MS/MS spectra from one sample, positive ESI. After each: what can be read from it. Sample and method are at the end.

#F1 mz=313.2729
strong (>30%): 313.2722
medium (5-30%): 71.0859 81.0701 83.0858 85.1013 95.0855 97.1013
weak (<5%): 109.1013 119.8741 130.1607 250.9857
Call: Composition C19H37O3+; not identified further. Likely class: Glycerolipids. (p = 1.00). Retention 15.3 min.
Peak formulas, by exact mass: 71.0859: C5H11+; 81.0701: C6H9+; 83.0858: C6H11+; 85.1013: C6H13+; 95.0855: C7H11+; 97.1013: C7H13+; 109.1013: C8H13+; 313.2722: C19H37O3+ precursor

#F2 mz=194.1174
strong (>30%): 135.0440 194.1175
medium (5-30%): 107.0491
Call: Composition C11H16NO2+; not identified further. (p = 0.99). Retention 15.3 min.
Peak formulas, by exact mass: 107.0491: C7H7O+ (C4H9NO lost); 135.0440: C8H7O2+ (C3H9N lost); 194.1175: C11H16NO2+ precursor

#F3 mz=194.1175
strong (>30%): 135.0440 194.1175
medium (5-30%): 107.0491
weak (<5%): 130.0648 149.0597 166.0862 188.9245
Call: Composition C11H16NO2+; not identified further. (p = 0.99). Retention 15.6 min.
Peak formulas, by exact mass: 107.0491: C7H7O+ (C4H9NO lost); 135.0440: C8H7O2+ (C3H9N lost); 166.0862: C9H12NO2+ (C2H4 lost); 194.1175: C11H16NO2+ precursor

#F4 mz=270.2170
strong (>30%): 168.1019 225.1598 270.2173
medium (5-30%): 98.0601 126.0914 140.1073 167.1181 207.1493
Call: Ion C14H28N3O2+, likely [M+H]+ of C14H27N3O2; structure open. (p = 0.90). Retention 15.2 min.
Peak formulas, by exact mass: 98.0601: C5H8NO+; 126.0914: C7H12NO+; 140.1073: C8H14NO+; 167.1181: C9H15N2O+; 168.1019: C9H14NO2+; 207.1493: C12H19N2O+ (C2H9NO lost); 225.1598: C12H21N2O2+ (C2H7N lost); 270.2173: C14H28N3O2+ precursor

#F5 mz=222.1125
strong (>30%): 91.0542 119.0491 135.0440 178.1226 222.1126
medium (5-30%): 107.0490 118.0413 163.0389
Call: Composition C12H16NO3+; not identified further. (p = 1.00). Retention 15.6 min.
Peak formulas, by exact mass: 91.0542: C7H7+; 107.0490: C7H7O+; 118.0413: C8H6O+•; 119.0491: C8H7O+; 135.0440: C8H7O2+ (C4H9NO lost); 163.0389: C9H7O3+ (C3H9N lost); 178.1226: C11H16NO+ (CO2 lost); 222.1126: C12H16NO3+ precursor

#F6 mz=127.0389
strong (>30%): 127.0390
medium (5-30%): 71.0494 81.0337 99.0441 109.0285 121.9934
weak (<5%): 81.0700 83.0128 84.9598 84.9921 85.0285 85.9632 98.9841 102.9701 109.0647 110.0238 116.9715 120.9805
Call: Composition C6H7O3+; not identified further. (p = 1.00). Retention 15.7 min.
Peak formulas, by exact mass: 71.0494: C4H7O+ (C2O2 lost); 81.0337: C5H5O+ (CH2O2 lost); 83.0128: C4H3O2+ (C2H4O lost); 84.9921: C3HO3+ (C3H6 lost); 85.0285: C4H5O2+ (C2H2O lost); 99.0441: C5H7O2+ (CO lost); 109.0285: C6H5O2+ (H2O lost); 127.0390: C6H7O3+ precursor

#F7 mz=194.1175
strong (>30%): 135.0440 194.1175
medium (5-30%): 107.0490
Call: Composition C11H16NO2+; not identified further. (p = 0.99). Retention 15.4 min.
Peak formulas, by exact mass: 107.0490: C7H7O+ (C4H9NO lost); 135.0440: C8H7O2+ (C3H9N lost); 194.1175: C11H16NO2+ precursor

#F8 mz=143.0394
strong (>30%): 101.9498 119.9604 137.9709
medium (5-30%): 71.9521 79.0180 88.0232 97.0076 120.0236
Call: Not annotated. Retention 15.7 min.

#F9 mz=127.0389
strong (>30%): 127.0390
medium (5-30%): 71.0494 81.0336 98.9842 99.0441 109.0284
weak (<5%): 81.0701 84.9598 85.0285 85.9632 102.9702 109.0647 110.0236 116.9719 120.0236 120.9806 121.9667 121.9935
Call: Composition C6H7O3+; not identified further. (p = 1.00). Retention 15.6 min.
Peak formulas, by exact mass: 71.0494: C4H7O+ (C2O2 lost); 81.0336: C5H5O+ (CH2O2 lost); 85.0285: C4H5O2+ (C2H2O lost); 99.0441: C5H7O2+ (CO lost); 109.0284: C6H5O2+ (H2O lost); 127.0390: C6H7O3+ precursor

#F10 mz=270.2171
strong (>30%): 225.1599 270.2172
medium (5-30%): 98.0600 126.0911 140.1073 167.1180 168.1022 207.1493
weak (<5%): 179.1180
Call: Ion C14H28N3O2+, likely [M+H]+ of C14H27N3O2; structure open. (p = 0.90). Retention 15.4 min.
Peak formulas, by exact mass: 98.0600: C5H8NO+; 126.0911: C7H12NO+; 140.1073: C8H14NO+; 167.1180: C9H15N2O+; 168.1022: C9H14NO2+; 207.1493: C12H19N2O+ (C2H9NO lost); 225.1599: C12H21N2O2+ (C2H7N lost); 270.2172: C14H28N3O2+ precursor

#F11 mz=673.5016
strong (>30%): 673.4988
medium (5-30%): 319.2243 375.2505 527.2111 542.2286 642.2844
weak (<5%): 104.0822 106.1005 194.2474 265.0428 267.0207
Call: No confident match or formula. Retention 15.3 min.

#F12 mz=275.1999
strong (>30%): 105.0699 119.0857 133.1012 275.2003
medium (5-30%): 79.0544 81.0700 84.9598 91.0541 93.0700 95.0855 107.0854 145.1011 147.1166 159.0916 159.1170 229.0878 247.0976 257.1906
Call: Composition C18H27O2+; not identified further. Likely class: Fatty Acyls. (p = 1.00). Retention 15.6 min.
Peak formulas, by exact mass: 79.0544: C6H7+; 81.0700: C6H9+; 91.0541: C7H7+; 93.0700: C7H9+; 95.0855: C7H11+; 105.0699: C8H9+; 107.0854: C8H11+; 119.0857: C9H11+; 133.1012: C10H13+; 145.1011: C11H13+; 147.1166: C11H15+; 159.1170: C12H15+; 257.1906: C18H25O+ (H2O lost); 275.2003: C18H27O2+ precursor

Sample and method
Organism: Solanum lycopersicum
Mass spectrometer: Q Exactive
Time: 24h
Material: Seedling
Method: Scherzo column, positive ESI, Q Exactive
Extract: methanol-water (1:1)
Data set: Tomato Endophyte Positive Mode
